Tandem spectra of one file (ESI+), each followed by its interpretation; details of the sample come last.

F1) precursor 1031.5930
1) [126.0223, 999] <C2H8NO3S+>
2) [480.2781, 178]
3) [337.2528, 136]
4) [462.2676, 118] <C26H40NO4S+>
5) [159.1170, 80] <C12H15+>
6) [355.2634, 72] <C24H35O2+>
7) [161.1326, 70] <C12H17+>
8) [319.2422, 60]
9) [481.2813, 46]
10) [208.0642, 46] <C7H14NO4S+>
11) [147.1171, 39]
12) [173.1328, 32]
13) [463.2708, 30]
14) [338.2562, 30]
15) [199.1487, 30]
16) [175.1485, 28]
17) [85.0649, 26]
18) [213.1642, 25]
19) [185.1330, 23]
20) [145.1015, 23]
21) [108.0115, 23]
22) [95.0856, 21]
23) [135.1172, 20]
Assignment: The ion is C52H91N2O14S2+. It comes off at 3.3 min.
Candidates for C26H45NO7S [2M+H]+, with the chance of each: taurohyocholic acid, CC(CCC(=O)NCCS(=O)(=O)O)C1CCC2C3C(O)C(O)C4CC(O)CCC4(C)C3CCC12C, p=0.30; other, p=0.70

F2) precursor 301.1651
1) [97.0649, 999] <C6H9O+>
2) [101.0599, 584] <C5H9O2+>
3) [123.0807, 481]
4) [115.0756, 422] <C6H11O2+>
5) [221.1539, 403] <C14H21O2+ (loss of CH4O4)>
6) [99.0442, 392] <C5H7O2+>
7) [113.0599, 378] <C6H9O2+>
8) [95.0856, 333] <C7H11+>
9) [109.0651, 304] <C7H9O+>
10) [125.0600, 267] <C7H9O2+>
11) [267.1593, 265]
12) [137.0965, 258]
13) [169.0862, 243] <C9H13O3+>
14) [111.0443, 226] <C6H7O2+>
15) [121.1015, 208]
16) [109.1014, 189] <C8H13+>
17) [107.0857, 174] <C8H11+>
18) [59.0496, 171] <C3H7O+>
19) [203.1434, 162] <C14H19O+ (loss of CH6O5)>
20) [99.0806, 162] <C6H11O+>
21) [249.1487, 161]
22) [227.1279, 159] <C12H19O4+ (loss of C3H6O2)>
23) [111.0807, 155] <C7H11O+>
24) [285.1700, 141]
25) [177.1278, 133] <C12H17O+>
26) [265.1437, 133] <C15H21O4+ (loss of 2 H2O)>
27) [165.0913, 124] <C10H13O2+>
28) [209.1177, 123] <C12H17O3+ (loss of C3H8O3)>
29) [125.0965, 122] <C8H13O+>
30) [69.0702, 118] <C5H9+>
31) [179.1070, 116] <C11H15O2+>
32) [231.1381, 116]
33) [83.0493, 112] <C5H7O+>
34) [141.0914, 111] <C8H13O2+>
35) [163.1117, 101] <C11H15O+>
36) [119.0858, 100] <C9H11+>
Assignment: The ion is C15H25O6+. It comes off at 3.4 min.

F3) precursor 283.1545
1) [123.0807, 999]
2) [97.0649, 575] <C6H9O+>
3) [109.0651, 528] <C7H9O+>
4) [113.0599, 509] <C6H9O2+>
5) [121.1015, 403]
6) [99.0806, 388] <C6H11O+>
7) [99.0442, 360] <C5H7O2+>
8) [95.0856, 350] <C7H11+>
9) [221.1539, 347] <C14H21O2+ (loss of CH2O3)>
10) [115.0756, 323] <C6H11O2+>
11) [139.0758, 313] <C8H11O2+>
12) [107.0858, 303] <C8H11+>
13) [111.0443, 289] <C6H7O2+>
14) [101.0599, 284] <C5H9O2+>
15) [109.1014, 283] <C8H13+>
16) [169.0863, 276] <C9H13O3+>
17) [137.0965, 269]
18) [125.0965, 269] <C8H13O+>
19) [111.0807, 260] <C7H11O+>
20) [179.1071, 247] <C11H15O2+>
21) [125.0601, 244] <C7H9O2+>
22) [249.1488, 210]
23) [203.1435, 200] <C14H19O+ (loss of CH4O4)>
24) [127.0757, 196] <C7H11O2+>
25) [163.1118, 195] <C11H15O+>
26) [209.1176, 193] <C12H17O3+ (loss of C3H6O2)>
27) [177.1278, 186] <C12H17O+>
28) [159.1169, 182] <C12H15+>
29) [81.0701, 179] <C6H9+>
30) [167.0706, 177] <C9H11O3+>
31) [123.1171, 176] <C9H15+>
32) [93.0699, 172] <C7H9+>
33) [149.0964, 165] <C10H13O+>
34) [205.1229, 162] <C13H17O2+ (loss of C2H6O3)>
35) [161.0962, 160] <C11H13O+>
36) [267.1588, 155]
Assignment: The ion is C15H23O5+. It comes off at 3.4 min.

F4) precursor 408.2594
1) [97.0650, 999] <C6H9O+>
2) [99.0442, 613] <C5H7O2+>
3) [113.0599, 530] <C6H9O2+>
4) [123.0808, 462]
5) [101.0599, 442] <C5H9O2+>
6) [115.0757, 336] <C6H11O2+>
7) [111.0807, 265] <C7H11O+>
8) [59.0497, 263] <C3H7O+>
9) [95.0857, 244] <C7H11+>
10) [57.0340, 232] <C3H5O+>
11) [131.0707, 215] <C6H11O3+>
12) [55.0548, 211] <C4H7+>
13) [109.0651, 201] <C7H9O+>
14) [71.0495, 201] <C4H7O+>
15) [125.0601, 179] <C7H9O2+>
16) [83.0493, 165] <C5H7O+>
17) [73.0651, 161] <C4H9O+>
18) [69.0703, 157] <C5H9+>
19) [85.0286, 145] <C4H5O2+>
20) [99.0806, 143] <C6H11O+>
21) [85.0650, 141] <C5H9O+>
22) [95.0492, 136] <C6H7O+>
23) [121.1016, 135]
24) [137.0966, 125]
25) [79.0545, 123] <C6H7+>
26) [81.0701, 122] <C6H9+>
27) [139.0759, 116] <C8H11O2+>
28) [67.0547, 112] <C5H7+>
29) [93.0701, 110] <C7H9+>
30) [75.0444, 105] <C3H7O2+>
31) [127.0758, 99] <C7H11O2+>
32) [169.0862, 90] <C9H13O3+>
33) [111.0443, 85] <C6H7O2+>
34) [141.0916, 84] <C8H13O2+>
35) [98.0683, 81]
36) [109.1015, 69] <C8H13+>
Assignment: Ion C19H38NO8+, likely [M+NH4]+ of C19H34O8; structure open. It comes off at 3.4 min.

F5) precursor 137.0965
1) [137.0966, 999]
2) [95.0856, 527] <C7H11+ (loss of C2H2O)>
3) [109.1014, 255] <C8H13+ (loss of CO)>
4) [97.0650, 195] <C6H9O+ (loss of C3H4)>
5) [67.0546, 169] <C5H7+ (loss of C4H6O)>
6) [121.1015, 153]
7) [81.0701, 127] <C6H9+ (loss of C3H4O)>
8) [93.0700, 101] <C7H9+ (loss of C2H4O)>
9) [109.0651, 76] <C7H9O+ (loss of C2H4)>
10) [122.0728, 75] <C8H10O+•>
11) [95.0605, 64]
12) [91.0543, 51] <C7H7+ (loss of C2H6O)>
13) [95.0492, 48] <C6H7O+ (loss of C3H6)>
14) [111.0808, 46] <C7H11O+ (loss of C2H2)>
15) [119.0859, 41] <C9H11+ (loss of H2O)>
16) [79.0545, 38] <C6H7+ (loss of C3H6O)>
17) [96.0891, 36]
18) [55.0548, 29] <C4H7+ (loss of C5H6O)>
19) [107.0857, 28] <C8H11+ (loss of CH2O)>
20) [110.1048, 27]
21) [96.0446, 21]
22) [57.0704, 19]
23) [113.9640, 18]
24) [111.0554, 18]
25) [128.9512, 18]
26) [69.0702, 18]
27) [56.9653, 17]
28) [121.0651, 16]
29) [69.0338, 16]
30) [105.0701, 15]
31) [83.0494, 13]
32) [110.0604, 13]
33) [123.0806, 12]
Assignment: The ion is C9H13O+. It comes off at 3.4 min.

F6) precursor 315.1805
1) [111.0443, 999] <C6H7O2+>
2) [97.0649, 976] <C6H9O+>
3) [125.0964, 921] <C8H13O+>
4) [123.0807, 872]
5) [113.0599, 738] <C6H9O2+>
6) [107.0857, 718] <C8H11+>
7) [109.0650, 696] <C7H9O+>
8) [127.0757, 668] <C7H11O2+>
9) [153.0913, 635] <C9H13O2+>
10) [135.0808, 632] <C9H11O+>
11) [83.0857, 621] <C6H11+>
12) [109.1014, 568] <C8H13+>
13) [99.0442, 539] <C5H7O2+>
14) [281.1385, 530] <C15H21O5+ (loss of CH6O)>
15) [101.0599, 522] <C5H9O2+>
16) [111.0807, 517] <C7H11O+>
17) [123.1171, 498] <C9H15+>
18) [143.1071, 477] <C8H15O2+>
19) [153.0549, 450] <C8H9O3+>
20) [171.1018, 394] <C9H15O3+>
21) [169.0861, 394] <C9H13O3+>
22) [95.0856, 380] <C7H11+>
23) [251.1645, 380] <C15H23O3+ (loss of CH2O2 + H2O)>
24) [269.1750, 380] <C15H25O4+ (loss of CH2O2)>
25) [181.1591, 345] <C12H21O+>
26) [125.0600, 334] <C7H9O2+>
27) [121.1014, 329]
28) [193.1231, 305] <C12H17O2+>
29) [137.0966, 290]
30) [139.0758, 280] <C8H11O2+>
31) [93.0701, 261] <C7H9+>
32) [115.0755, 255] <C6H11O2+>
33) [175.1122, 255]
34) [183.1019, 251] <C10H15O3+>
35) [253.1435, 249] <C14H21O4+ (loss of C2H6O2)>
36) [299.1492, 235] <C15H23O6+ (loss of CH4)>
Assignment: Best ion formula, uncertain: C16H27O6+. It comes off at 3.2 min.

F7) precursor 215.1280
1) [123.0807, 999]
2) [97.0650, 530] <C6H9O+>
3) [121.1015, 278]
4) [99.0442, 190] <C5H7O2+>
5) [95.0857, 134] <C7H11+>
6) [69.0703, 129] <C5H9+>
7) [124.0841, 85]
8) [57.0340, 78] <C3H5O+>
9) [109.1015, 76] <C8H13+>
10) [139.1122, 73] <C9H15O+ (loss of C2H4O3)>
11) [137.0966, 60]
12) [55.0548, 59] <C4H7+>
13) [161.1326, 58]
14) [181.1226, 57]
15) [101.0599, 54] <C5H9O2+>
16) [99.0806, 51] <C6H11O+>
17) [59.0497, 50] <C3H7O+>
18) [113.0599, 46] <C6H9O2+>
19) [179.1432, 46]
20) [81.0702, 40]
21) [79.0545, 39]
22) [115.0758, 38]
23) [67.0546, 37]
24) [98.0683, 35]
25) [119.0858, 34]
26) [73.0651, 32]
27) [139.0759, 32]
28) [93.0701, 30]
29) [107.0857, 30]
30) [123.1173, 28]
31) [109.0650, 28]
32) [75.0444, 26]
33) [137.1328, 26]
34) [111.0807, 25]
35) [141.0913, 24]
36) [157.1224, 24]
Assignment: Ion C11H19O4+, likely [M+H]+ of C11H18O4; structure open. It comes off at 3.4 min.

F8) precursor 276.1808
1) [195.1386, 999] <C12H19O2+ (loss of CH7NO3)>
2) [177.1278, 289] <C12H17O+ (loss of CH9NO4)>
3) [213.1489, 158] <C12H21O3+ (loss of CH5NO2)>
4) [153.1277, 152] <C10H17O+>
5) [196.1419, 141]
6) [149.1328, 138] <C11H17+>
7) [223.1331, 106] <C13H19O3+ (loss of 2 H2O + NH3)>
8) [183.1021, 68] <C10H15O3+ (loss of C3H11NO2)>
9) [241.1436, 55] <C13H21O4+ (loss of H2O + NH3)>
10) [125.1328, 54] <C9H17+>
11) [259.1543, 53] <C13H23O5+ (loss of NH3)>
12) [111.0807, 51] <C7H11O+>
13) [137.0965, 48]
14) [178.1311, 42]
15) [135.1172, 40] <C10H15+>
16) [205.1228, 38]
17) [69.0702, 36]
18) [113.0599, 34]
19) [121.1015, 31]
20) [97.0649, 29]
21) [83.0857, 25]
22) [111.0443, 24]
23) [95.0856, 24]
24) [109.1014, 24]
25) [214.1523, 24]
26) [127.1121, 21]
27) [123.0807, 21]
28) [159.1170, 21]
29) [150.1361, 21]
30) [107.0857, 20]
Assignment: Ion C13H26NO5+, likely [M+NH4]+ of C13H22O5; structure open. It comes off at 3.3 min.

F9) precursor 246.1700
1) [123.1171, 999] <C9H15+>
2) [167.1434, 540] <C11H19O+ (loss of CH5NO3)>
3) [111.0807, 519] <C7H11O+>
4) [107.0857, 496] <C8H11+>
5) [185.1542, 450] <C11H21O2+ (loss of CH3NO2)>
6) [169.1226, 386] <C10H17O2+ (loss of C2H7NO2)>
7) [113.0599, 349] <C6H9O2+>
8) [109.1014, 327] <C8H13+>
9) [109.0651, 315] <C7H9O+>
10) [97.0650, 304] <C6H9O+>
11) [101.0599, 286] <C5H9O2+>
12) [151.1121, 280] <C10H15O+ (loss of C2H9NO3)>
13) [99.0442, 259] <C5H7O2+>
14) [115.0756, 256] <C6H11O2+>
15) [123.0808, 247]
16) [193.1229, 239] <C12H17O2+ (loss of 2 H2O + NH3)>
17) [125.0965, 233] <C8H13O+>
18) [71.0495, 231] <C4H7O+>
19) [169.0862, 227] <C9H13O3+ (loss of C3H11NO)>
20) [85.0650, 215] <C5H9O+>
21) [83.0857, 209] <C6H11+>
22) [95.0856, 207] <C7H11+>
23) [93.0700, 202] <C7H9+>
24) [129.0550, 201] <C6H9O3+>
25) [171.1018, 199] <C9H15O3+ (loss of C3H9NO)>
26) [81.0701, 195] <C6H9+>
27) [121.1015, 160]
28) [195.1386, 159]
29) [57.0340, 158] <C3H5O+>
30) [211.1333, 154] <C12H19O3+ (loss of H2O + NH3)>
31) [149.1328, 150] <C11H17+ (loss of CH7NO4)>
32) [59.0497, 142] <C3H7O+>
33) [55.0548, 129] <C4H7+>
34) [147.1172, 129] <C11H15+ (loss of CH9NO4)>
35) [69.0703, 127] <C5H9+>
36) [170.0896, 122]
Assignment: The ion is C12H24NO4+. It comes off at 3.3 min.

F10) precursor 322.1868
1) [97.0649, 999] <C6H9O+>
2) [99.0442, 882] <C5H7O2+>
3) [113.0599, 704] <C6H9O2+>
4) [123.0807, 572]
5) [101.0599, 480] <C5H9O2+>
6) [99.0806, 365] <C6H11O+>
7) [85.0286, 336] <C4H5O2+>
8) [111.0807, 321] <C7H11O+>
9) [71.0495, 308] <C4H7O+>
10) [59.0497, 298] <C3H7O+>
11) [57.0340, 292] <C3H5O+>
12) [127.0757, 285] <C7H11O2+>
13) [83.0494, 271] <C5H7O+>
14) [115.0756, 256] <C6H11O2+>
15) [95.0856, 232] <C7H11+>
16) [109.0650, 230] <C7H9O+>
17) [98.0683, 222]
18) [55.0548, 205] <C4H7+>
19) [114.0634, 200]
20) [125.0600, 198] <C7H9O2+>
21) [73.0651, 151] <C4H9O+>
22) [111.0443, 148] <C6H7O2+>
23) [100.0840, 139]
24) [137.0967, 137]
25) [124.0841, 134]
26) [81.0701, 130] <C6H9+>
27) [100.0475, 115]
28) [85.0649, 111] <C5H9O+>
29) [107.0857, 110] <C8H11+>
30) [139.0758, 110] <C8H11O2+>
31) [69.0703, 104] <C5H9+>
32) [95.0492, 96] <C6H7O+>
33) [128.0791, 90]
34) [121.1016, 87]
35) [75.0444, 81] <C3H7O2+>
36) [79.0545, 77] <C6H7+>
Assignment: Ion C14H28NO7+, likely [M+NH4]+ of C14H24O7; structure open. It comes off at 3.2 min.

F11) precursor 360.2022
1) [97.0650, 999] <C6H9O+>
2) [99.0442, 962] <C5H7O2+>
3) [123.0808, 759]
4) [109.0651, 483] <C7H9O+>
5) [101.0599, 456] <C5H9O2+>
6) [113.0599, 448] <C6H9O2+>
7) [111.0807, 446] <C7H11O+>
8) [95.0856, 376] <C7H11+>
9) [169.0862, 368] <C9H13O3+>
10) [115.0756, 353] <C6H11O2+>
11) [125.0601, 347] <C7H9O2+>
12) [139.0759, 320] <C8H11O2+>
13) [137.0966, 319]
14) [85.0286, 294] <C4H5O2+>
15) [121.1015, 292]
16) [109.1015, 262] <C8H13+>
17) [111.0443, 225] <C6H7O2+>
18) [99.0806, 222] <C6H11O+>
19) [165.0913, 217] <C10H13O2+>
20) [157.0862, 210] <C8H13O3+>
21) [74.0968, 207]
22) [179.1071, 196] <C11H15O2+>
23) [107.0858, 184] <C8H11+>
24) [83.0494, 182] <C5H7O+>
25) [141.0914, 180] <C8H13O2+>
26) [127.0757, 175] <C7H11O2+>
27) [125.0965, 174] <C8H13O+>
28) [93.0701, 160] <C7H9+>
29) [59.0497, 158] <C3H7O+>
30) [55.0548, 149] <C4H7+>
31) [153.0914, 148] <C9H13O2+>
32) [119.0859, 140] <C9H11+>
33) [95.0493, 140] <C6H7O+>
34) [167.0705, 135] <C9H11O3+>
35) [71.0495, 130] <C4H7O+>
36) [343.1756, 126] <C17H27O7+ (loss of NH3)>
Assignment: The ion is C17H30NO7+. It comes off at 3.4 min.

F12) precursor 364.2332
1) [99.0442, 999] <C5H7O2+>
2) [113.0599, 782] <C6H9O2+>
3) [97.0649, 738] <C6H9O+>
4) [101.0599, 433] <C5H9O2+>
5) [123.0807, 381]
6) [115.0756, 191] <C6H11O2+>
7) [95.0856, 168] <C7H11+>
8) [59.0496, 154] <C3H7O+>
9) [111.0807, 150] <C7H11O+>
10) [73.0651, 109] <C4H9O+>
11) [99.0805, 103] <C6H11O+>
12) [55.0548, 103] <C4H7+>
13) [109.0650, 89] <C7H9O+>
14) [121.1015, 86]
15) [67.0546, 86] <C5H7+>
16) [95.0492, 84] <C6H7O+>
17) [141.0914, 84] <C8H13O2+>
18) [69.0702, 83] <C5H9+>
19) [57.0340, 81] <C3H5O+>
20) [125.0600, 79] <C7H9O2+>
21) [137.0965, 78]
22) [85.0649, 77] <C5H9O+>
23) [109.1014, 74] <C8H13+>
24) [71.0495, 73] <C4H7O+>
25) [85.0286, 69] <C4H5O2+>
26) [93.0700, 66] <C7H9+>
27) [157.0861, 61] <C8H13O3+>
28) [100.0475, 60]
29) [79.0545, 59] <C6H7+>
30) [81.0701, 57] <C6H9+>
31) [139.0758, 56] <C8H11O2+>
32) [131.0706, 54] <C6H11O3+>
33) [75.0443, 54] <C3H7O2+>
34) [98.0683, 54]
35) [153.0913, 53] <C9H13O2+>
36) [83.0493, 53] <C5H7O+>
Assignment: Ion C17H34NO7+, likely [M+NH4]+ of C17H30O7; structure open. It comes off at 3.2 min.

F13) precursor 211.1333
1) [151.1120, 999] <C10H15O+ (loss of C2H4O2)>
2) [125.0964, 446] <C8H13O+ (loss of C4H6O2)>
3) [193.1230, 374] <C12H17O2+ (loss of H2O)>
4) [109.1014, 352] <C8H13+>
5) [107.0857, 288] <C8H11+>
6) [111.0807, 171] <C7H11O+>
7) [93.0700, 165] <C7H9+>
8) [133.1016, 138] <C10H13+ (loss of C2H6O3)>
9) [123.0807, 122]
10) [153.0913, 120] <C9H13O2+ (loss of C3H6O)>
11) [152.1153, 120]
12) [137.0965, 117]
13) [175.1121, 102] <C12H15O+ (loss of 2 H2O)>
14) [147.1172, 99] <C11H15+ (loss of CH2O2 + H2O)>
15) [123.1171, 96] <C9H15+ (loss of C3H4O3)>
16) [109.0651, 91] <C7H9O+>
17) [69.0703, 88] <C5H9+>
18) [97.0649, 88] <C6H9O+>
19) [113.0599, 84] <C6H9O2+ (loss of C6H10O)>
20) [135.0808, 81] <C9H11O+ (loss of C3H8O2)>
21) [85.0286, 76] <C4H5O2+>
22) [149.1328, 75] <C11H17+ (loss of CH2O3)>
23) [121.1015, 74]
24) [211.1333, 74] <precursor>
25) [83.0857, 68] <C6H11+>
26) [115.0756, 67] <C6H11O2+ (loss of C6H8O)>
27) [95.0856, 64] <C7H11+>
28) [119.0858, 64] <C9H11+ (loss of C3H8O3)>
29) [165.1277, 62] <C11H17O+ (loss of CH2O2)>
30) [194.1262, 57]
31) [95.0492, 56] <C6H7O+>
32) [153.0549, 52] <C8H9O3+ (loss of C4H10)>
33) [111.0443, 52] <C6H7O2+>
34) [81.0701, 50] <C6H9+>
35) [153.1277, 48] <C10H17O+ (loss of C2H2O2)>
36) [195.1385, 45]
Assignment: The ion is C12H19O3+. It comes off at 3.3 min.

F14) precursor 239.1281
1) [123.0807, 999]
2) [111.0443, 837] <C6H7O2+>
3) [121.1015, 422]
4) [163.1119, 368] <C11H15O+ (loss of C2H4O3)>
5) [111.0807, 262] <C7H11O+>
6) [113.0599, 229] <C6H9O2+>
7) [179.1070, 206] <C11H15O2+ (loss of C2H4O2)>
8) [109.0650, 204] <C7H9O+>
9) [95.0856, 165] <C7H11+>
10) [137.0965, 164]
11) [193.1230, 158] <C12H17O2+ (loss of CH2O2)>
12) [125.0964, 129] <C8H13O+>
13) [97.0649, 121] <C6H9O+>
14) [183.1020, 120] <C10H15O3+ (loss of C3H4O)>
15) [109.1014, 109] <C8H13+>
16) [121.0651, 107] <C8H9O+>
17) [85.0286, 95] <C4H5O2+>
18) [139.1121, 92] <C9H15O+>
19) [107.0858, 92] <C8H11+>
20) [181.1225, 87] <C11H17O2+ (loss of C2H2O2)>
21) [177.1277, 87] <C12H17O+ (loss of CH2O3)>
22) [124.0841, 82]
23) [123.1171, 78] <C9H15+>
24) [81.0701, 78] <C6H9+>
25) [181.0863, 76] <C10H13O3+ (loss of C3H6O)>
26) [119.0858, 76] <C9H11+>
27) [221.1176, 73] <C13H17O3+ (loss of H2O)>
28) [99.0442, 69] <C5H7O2+>
29) [135.1173, 67] <C10H15+>
30) [165.0914, 63] <C10H13O2+ (loss of C3H6O2)>
31) [85.0650, 62] <C5H9O+>
32) [167.0704, 61] <C9H11O3+ (loss of C4H8O)>
33) [203.1435, 61]
34) [151.1119, 61] <C10H15O+ (loss of C3H4O3)>
35) [89.0599, 61] <C4H9O2+>
36) [161.1328, 61] <C12H17+ (loss of CH2O4)>
Assignment: The ion is C13H19O4+. It comes off at 3.3 min.

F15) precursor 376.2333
1) [97.0650, 999] <C6H9O+>
2) [123.0808, 712]
3) [99.0442, 693] <C5H7O2+>
4) [101.0599, 433] <C5H9O2+>
5) [115.0756, 399] <C6H11O2+>
6) [95.0857, 329] <C7H11+>
7) [113.0599, 305] <C6H9O2+>
8) [109.0651, 301] <C7H9O+>
9) [137.0966, 293]
10) [111.0807, 259] <C7H11O+>
11) [121.1015, 211]
12) [109.1015, 210] <C8H13+>
13) [153.0913, 205] <C9H13O2+>
14) [125.0601, 203] <C7H9O2+>
15) [99.0806, 200] <C6H11O+>
16) [169.0862, 197] <C9H13O3+>
17) [199.0971, 181] <C10H15O4+>
18) [111.0443, 163] <C6H7O2+>
19) [157.0862, 147] <C8H13O3+>
20) [107.0857, 129] <C8H11+>
21) [59.0497, 127] <C3H7O+>
22) [85.0286, 125] <C4H5O2+>
23) [139.0758, 123] <C8H11O2+>
24) [165.0913, 117] <C10H13O2+>
25) [139.1122, 112] <C9H15O+>
26) [125.0965, 108] <C8H13O+>
27) [127.0757, 102] <C7H11O2+>
28) [141.0914, 101] <C8H13O2+>
29) [155.1069, 100] <C9H15O2+>
30) [81.0701, 95] <C6H9+>
31) [69.0703, 94] <C5H9+>
32) [95.0493, 94] <C6H7O+>
33) [74.0968, 92]
34) [83.0493, 90] <C5H7O+>
35) [93.0700, 90] <C7H9+>
36) [183.1021, 89] <C10H15O3+>
Assignment: Ion C18H34NO7+, likely [M+NH4]+ of C18H30O7; structure open. It comes off at 3.4 min.

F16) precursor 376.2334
1) [97.0649, 999] <C6H9O+>
2) [123.0807, 887]
3) [99.0442, 717] <C5H7O2+>
4) [169.0862, 621] <C9H13O3+>
5) [101.0599, 606] <C5H9O2+>
6) [109.0650, 496] <C7H9O+>
7) [115.0756, 419] <C6H11O2+>
8) [111.0807, 408] <C7H11O+>
9) [113.0599, 396] <C6H9O2+>
10) [99.0806, 359] <C6H11O+>
11) [95.0856, 326] <C7H11+>
12) [121.1014, 299]
13) [137.0966, 247]
14) [141.0914, 240] <C8H13O2+>
15) [139.0757, 235] <C8H11O2+>
16) [74.0967, 230]
17) [125.0601, 220] <C7H9O2+>
18) [111.0442, 182] <C6H7O2+>
19) [127.0757, 180] <C7H11O2+>
20) [153.0912, 179] <C9H13O2+>
21) [125.0964, 176] <C8H13O+>
22) [83.0493, 170] <C5H7O+>
23) [139.1123, 165] <C9H15O+>
24) [109.1014, 165] <C8H13+>
25) [93.0700, 163] <C7H9+>
26) [157.0860, 156] <C8H13O3+>
27) [81.0701, 144] <C6H9+>
28) [85.0285, 144] <C4H5O2+>
29) [107.0857, 142] <C8H11+>
30) [155.1069, 141] <C9H15O2+>
31) [120.0811, 133]
32) [59.0497, 132] <C3H7O+>
33) [73.0651, 130] <C4H9O+>
34) [95.0492, 126] <C6H7O+>
35) [167.1069, 125] <C10H15O2+>
36) [135.0809, 123] <C9H11O+>
Assignment: The ion is C18H34NO7+. It comes off at 3.2 min.

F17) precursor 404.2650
1) [97.0649, 999] <C6H9O+>
2) [123.0807, 689]
3) [169.0862, 639] <C9H13O3+>
4) [109.0650, 535] <C7H9O+>
5) [115.0756, 468] <C6H11O2+>
6) [99.0442, 460] <C5H7O2+>
7) [113.0599, 446] <C6H9O2+>
8) [101.0599, 374] <C5H9O2+>
9) [111.0806, 290] <C7H11O+>
10) [127.0757, 284] <C7H11O2+>
11) [95.0857, 277] <C7H11+>
12) [121.1015, 272]
13) [125.0601, 242] <C7H9O2+>
14) [111.0444, 236] <C6H7O2+>
15) [139.0760, 202] <C8H11O2+>
16) [137.0966, 195]
17) [74.0968, 193]
18) [153.0913, 186] <C9H13O2+>
19) [183.1021, 171] <C10H15O3+>
20) [139.1121, 168] <C9H15O+>
21) [99.0806, 166] <C6H11O+>
22) [83.0493, 160] <C5H7O+>
23) [109.1015, 158] <C8H13+>
24) [107.0857, 154] <C8H11+>
25) [93.0700, 152] <C7H9+>
26) [165.0912, 139] <C10H13O2+>
27) [81.0701, 135] <C6H9+>
28) [59.0497, 135] <C3H7O+>
29) [95.0493, 134] <C6H7O+>
30) [141.0915, 131] <C8H13O2+>
31) [85.0286, 129] <C4H5O2+>
32) [125.0964, 123] <C8H13O+>
33) [167.1070, 115] <C10H15O2+>
34) [55.0548, 109] <C4H7+>
35) [119.0857, 100] <C9H11+>
36) [171.1017, 99] <C9H15O3+>
Assignment: Ion C20H38NO7+, likely [M+NH4]+ of C20H34O7; structure open. It comes off at 3.2 min.

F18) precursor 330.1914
1) [123.0807, 999]
2) [97.0650, 769] <C6H9O+>
3) [169.0862, 747] <C9H13O3+>
4) [101.0599, 709] <C5H9O2+>
5) [113.0599, 577] <C6H9O2+>
6) [109.0650, 559] <C7H9O+>
7) [99.0442, 451] <C5H7O2+>
8) [111.0443, 444] <C6H7O2+>
9) [127.0757, 413] <C7H11O2+>
10) [125.0965, 366] <C8H13O+>
11) [315.1806, 326]
12) [167.1069, 310] <C10H15O2+>
13) [121.1015, 308]
14) [111.0807, 304] <C7H11O+>
15) [269.1749, 301] <C15H25O4+ (loss of CH3NO2)>
16) [95.0856, 297] <C7H11+>
17) [107.0857, 296] <C8H11+>
18) [181.1591, 287] <C12H21O+>
19) [251.1644, 270] <C15H23O3+ (loss of CH5NO3)>
20) [135.0808, 266] <C9H11O+>
21) [137.0966, 260]
22) [125.0601, 253] <C7H9O2+>
23) [297.1699, 230]
24) [109.1014, 229] <C8H13+>
25) [115.0756, 225] <C6H11O2+>
26) [153.0913, 223] <C9H13O2+>
27) [83.0857, 211] <C6H11+>
28) [123.1171, 207] <C9H15+>
29) [141.0914, 207] <C8H13O2+>
30) [143.1071, 206] <C8H15O2+>
31) [139.0758, 192] <C8H11O2+>
32) [149.0964, 186] <C10H13O+>
33) [171.1017, 185] <C9H15O3+>
34) [59.0496, 185] <C3H7O+>
35) [209.1177, 164] <C12H17O3+>
36) [237.1124, 161] <C13H17O4+ (loss of C3H11NO2)>
Assignment: Best ion formula, uncertain: C16H28NO6+. It comes off at 3.2 min.

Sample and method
Sample origin: Mus musculus
MS platform: Q Exactive
Preparation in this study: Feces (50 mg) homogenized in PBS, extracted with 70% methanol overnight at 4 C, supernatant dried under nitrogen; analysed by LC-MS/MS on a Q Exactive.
Run details: material: feces; treatment: mono-colonized with Bacteroides massiliensis
Title: Mono-Colonized GF Reporter Mice
